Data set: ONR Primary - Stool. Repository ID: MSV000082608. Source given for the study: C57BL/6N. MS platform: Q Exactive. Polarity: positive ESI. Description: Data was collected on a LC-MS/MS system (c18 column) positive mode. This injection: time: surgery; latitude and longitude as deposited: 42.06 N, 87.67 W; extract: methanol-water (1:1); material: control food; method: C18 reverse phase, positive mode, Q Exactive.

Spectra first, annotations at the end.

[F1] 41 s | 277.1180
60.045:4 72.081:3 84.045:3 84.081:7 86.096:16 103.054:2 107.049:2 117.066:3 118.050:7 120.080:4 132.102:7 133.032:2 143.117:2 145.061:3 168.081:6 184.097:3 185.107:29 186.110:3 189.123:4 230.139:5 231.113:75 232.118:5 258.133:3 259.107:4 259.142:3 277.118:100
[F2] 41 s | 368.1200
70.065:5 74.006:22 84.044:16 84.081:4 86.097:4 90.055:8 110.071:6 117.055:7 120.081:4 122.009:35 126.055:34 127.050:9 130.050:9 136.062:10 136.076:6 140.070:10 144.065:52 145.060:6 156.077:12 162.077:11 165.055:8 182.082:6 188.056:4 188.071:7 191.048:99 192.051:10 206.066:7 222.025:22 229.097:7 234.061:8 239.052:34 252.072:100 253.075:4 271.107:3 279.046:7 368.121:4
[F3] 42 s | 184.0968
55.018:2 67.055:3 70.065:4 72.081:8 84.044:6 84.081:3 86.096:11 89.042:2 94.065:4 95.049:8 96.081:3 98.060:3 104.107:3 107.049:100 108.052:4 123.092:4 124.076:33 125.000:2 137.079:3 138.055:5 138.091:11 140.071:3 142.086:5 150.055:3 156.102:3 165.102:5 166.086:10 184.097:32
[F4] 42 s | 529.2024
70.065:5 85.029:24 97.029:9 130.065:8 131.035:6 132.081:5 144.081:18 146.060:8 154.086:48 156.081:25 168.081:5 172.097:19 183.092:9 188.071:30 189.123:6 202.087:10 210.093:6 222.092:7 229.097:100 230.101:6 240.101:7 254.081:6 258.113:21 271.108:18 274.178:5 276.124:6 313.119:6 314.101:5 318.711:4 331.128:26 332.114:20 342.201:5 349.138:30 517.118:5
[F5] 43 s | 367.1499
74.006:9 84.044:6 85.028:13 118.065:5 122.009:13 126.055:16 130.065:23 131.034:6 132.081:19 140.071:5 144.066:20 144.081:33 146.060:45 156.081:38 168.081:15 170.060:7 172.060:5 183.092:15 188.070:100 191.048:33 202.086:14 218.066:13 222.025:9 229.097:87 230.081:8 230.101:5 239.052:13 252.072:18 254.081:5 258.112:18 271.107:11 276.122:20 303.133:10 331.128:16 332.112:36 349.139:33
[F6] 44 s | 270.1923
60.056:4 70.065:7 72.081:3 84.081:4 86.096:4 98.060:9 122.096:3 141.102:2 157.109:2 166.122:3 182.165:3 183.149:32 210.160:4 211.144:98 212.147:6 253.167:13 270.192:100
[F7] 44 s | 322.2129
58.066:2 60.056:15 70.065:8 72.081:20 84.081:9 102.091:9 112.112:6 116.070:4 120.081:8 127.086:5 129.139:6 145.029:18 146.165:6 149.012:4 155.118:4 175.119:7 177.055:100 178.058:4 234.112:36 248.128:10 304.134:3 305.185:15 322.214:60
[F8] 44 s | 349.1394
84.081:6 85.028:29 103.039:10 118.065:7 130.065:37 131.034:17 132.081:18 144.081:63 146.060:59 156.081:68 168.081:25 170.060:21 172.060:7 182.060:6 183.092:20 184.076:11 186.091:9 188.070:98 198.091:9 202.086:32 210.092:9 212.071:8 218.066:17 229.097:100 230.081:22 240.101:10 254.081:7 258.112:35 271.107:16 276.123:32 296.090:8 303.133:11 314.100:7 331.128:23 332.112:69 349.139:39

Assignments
F1 (277.1180): Ion C14H17N2O4+, likely [M+H]+ of C14H16N2O4; structure open.
Fragment ions: 277.118 C14H17N2O4+ precursor | 259.107 C14H15N2O3+ (loss of H2O) | 231.113 C13H15N2O2+ (loss of CH2O2) | 185.107 C12H13N2+ (loss of C2H4O4) | 168.081 C12H10N+ | 145.061 C5H9N2O3+ | 120.080 C8H10N+ | 118.050 C4H8NO3+ | 86.096 C5H12N+ | 84.081 C5H10N+ | 60.045 C2H6NO+
F2 (368.1200): Ion C14H18N5O7+, likely [M+H]+ of C14H17N5O7; structure open.
Structure candidates for C14H17N5O7 [M+H]+, most likely first: O=C(O)CC(Nc1ncnc2c1ncn2C1CC(O)C(CO)O1)C(=O)O (in silico): 20% | something else: 80%
Fragment ions: 368.121 C14H18N5O7+ precursor | 252.072 C9H10N5O4+ | 234.061 C8H12NO7+ | 229.097 C13H13N2O2+ | 222.025 C7H4N5O4+ | 206.066 C7H12NO6+ | 188.071 C11H10NO2+ | 182.082 C9H12NO3+ | 165.055 C9H9O3+ | 162.077 C7H8N5+ | 156.077 C6H10N3O2+ | 144.065 C6H10NO3+ | 140.070 C7H10NO2+ | 136.076 C8H10NO+ | 136.062 C5H6N5+ | 130.050 C5H8NO3+ | 127.050 C5H7N2O2+ | 126.055 C6H8NO2+ | 117.055 C5H9O3+ | 110.071 C5H8N3+ | 90.055 C3H8NO2+ | 84.081 C5H10N+ | 84.044 C4H6NO+ | 70.065 C4H8N+
F3 (184.0968): The ion is C9H14NO3+.
Fragment ions: 184.097 C9H14NO3+ precursor | 166.086 C9H12NO2+ (loss of H2O) | 142.086 C7H12NO2+ (loss of C2H2O) | 138.091 C8H12NO+ (loss of CH2O2) | 138.055 C7H8NO2+ (loss of C2H6O) | 124.076 C7H10NO+ (loss of C2H4O2) | 107.049 C7H7O+ (loss of C2H7NO2) | 95.049 C6H7O+ (loss of C3H7NO2) | 94.065 C6H8N+ (loss of C3H6O3) | 86.096 C5H12N+ (loss of C4H2O3) | 84.044 C4H6NO+ | 72.081 C4H10N+ | 70.065 C4H8N+
F4 (529.2024): Ion C23H33N2O12+, likely [M+H]+ of C23H32N2O12; structure open.
Fragment ions: 349.138 C17H21N2O6+ | 332.114 C17H18NO6+ | 331.128 C17H19N2O5+ | 276.124 C15H18NO4+ | 271.108 C15H15N2O3+ | 258.113 C15H16NO3+ | 254.081 C15H12NO3+ | 240.101 C15H14NO2+ | 229.097 C13H13N2O2+ | 222.092 C15H12NO+ | 189.123 C8H17N2O3+ | 188.071 C11H10NO2+ | 183.092 C12H11N2+ | 172.097 C8H14NO3+ | 168.081 C12H10N+ | 156.081 C11H10N+ | 154.086 C8H12NO2+ | 146.060 C9H8NO+ | 144.081 C10H10N+ | 132.081 C9H10N+ | 131.035 C5H7O4+ | 130.065 C9H8N+ | 97.029 C5H5O2+ | 85.029 C4H5O2+ | 70.065 C4H8N+
F5 (367.1499): Level 3: C17H22N2O7 | [M+H]+ | 1-beta-D-Glucopyranosyl-L-tryptophan or isomer | NC(Cc1cn(C2OC(CO)C(O)C(O)C2O)c2ccccc12)C(=O)O.
Fragment ions: 332.112 C17H18NO6+ (loss of H2O + NH3) | 303.133 C16H19N2O4+ (loss of CH2O2 + H2O) | 276.122 C15H18NO4+ (loss of C2H5NO3) | 258.112 C15H16NO3+ | 230.081 C13H12NO3+ | 229.097 C13H13N2O2+ | 218.066 C8H12NO6+ | 202.086 C12H12NO2+ | 188.070 C11H10NO2+ | 183.092 C12H11N2+ | 172.060 C7H10NO4+ | 170.060 C11H8NO+ | 168.081 C12H10N+ | 156.081 C11H10N+ | 146.060 C9H8NO+ | 144.081 C10H10N+ | 132.081 C9H10N+ | 130.065 C9H8N+ | 118.065 C8H8N+ | 85.028 C4H5O2+
F6 (270.1923): Ion C12H24N5O2+, likely [M+H]+ of C12H23N5O2; structure open. Class: Carboxylic acids and derivatives.
Structure candidates for C12H23N5O2 [M+H]+, most likely first: cyclo(L-Leu-Arg), CC(C)CC1NC(=O)C(CCCNC(=N)N)NC1=O: 44% | CCC(C)C1NC(=O)C(CCCNC(=N)N)NC1=O (in silico): 7% | something else: 49%
Fragment ions: 270.192 C12H24N5O2+ precursor | 253.167 C12H21N4O2+ (loss of NH3) | 211.144 C11H19N2O2+ (loss of CH5N3) | 210.160 C11H20N3O+ (loss of CH4N2O) | 183.149 C10H19N2O+ (loss of C2H5N3O) | 98.060 C5H8NO+ | 86.096 C5H12N+ | 84.081 C5H10N+ | 70.065 C4H8N+
F7 (322.2129): Ion C17H28N3O3+, likely [M+H]+ of C17H27N3O3; structure open.
Structure candidates for C17H27N3O3 [M+H]+, most likely first: COc1cc(C=CC(=O)NCCCNCCCCN)ccc1O (in silico): 18% | COc1cc(C=CC(=O)NCCCCNCCCN)ccc1O: 16% | something else: 66%
Fragment ions: 322.214 C17H28N3O3+ precursor | 305.185 C17H25N2O3+ (loss of NH3) | 248.128 C14H18NO3+ (loss of C3H10N2) | 234.112 C13H16NO3+ (loss of C4H12N2) | 177.055 C10H9O3+ | 155.118 C8H15N2O+ | 146.165 C7H20N3+ | 145.029 C9H5O2+ | 129.139 C7H17N2+ | 127.086 C6H11N2O+ | 120.081 C8H10N+ | 116.070 C5H10NO2+ | 112.112 C7H14N+ | 102.091 C5H12NO+ | 84.081 C5H10N+ | 72.081 C4H10N+ | 70.065 C4H8N+
F8 (349.1394): The ion is C17H21N2O6+. Co-elutes with F4, which gives this ion as a fragment: possibly formed in the source.
Fragment ions: 349.139 C17H21N2O6+ precursor | 332.112 C17H18NO6+ (loss of NH3) | 331.128 C17H19N2O5+ (loss of H2O) | 303.133 C16H19N2O4+ (loss of CH2O2) | 276.123 C15H18NO4+ (loss of C2H3NO2) | 271.107 C15H15N2O3+ (loss of C2H6O3) | 258.112 C15H16NO3+ (loss of C2H5NO3) | 254.081 C15H12NO3+ (loss of C2H9NO3) | 240.101 C15H14NO2+ | 230.081 C13H12NO3+ | 229.097 C13H13N2O2+ | 218.066 C8H12NO6+ | 212.071 C13H10NO2+ | 210.092 C14H12NO+ | 202.086 C12H12NO2+ | 198.091 C13H12NO+ | 188.070 C11H10NO2+ | 186.091 C12H12NO+ | 184.076 C12H10NO+ | 183.092 C12H11N2+ | 182.060 C12H8NO+ | 172.060 C7H10NO4+ | 170.060 C11H8NO+ | 168.081 C12H10N+ | 156.081 C11H10N+ | 146.060 C9H8NO+ | 144.081 C10H10N+ | 132.081 C9H10N+ | 131.034 C5H7O4+ | 130.065 C9H8N+ | 118.065 C8H8N+ | 103.039 C4H7O3+ | 85.028 C4H5O2+ | 84.081 C5H10N+
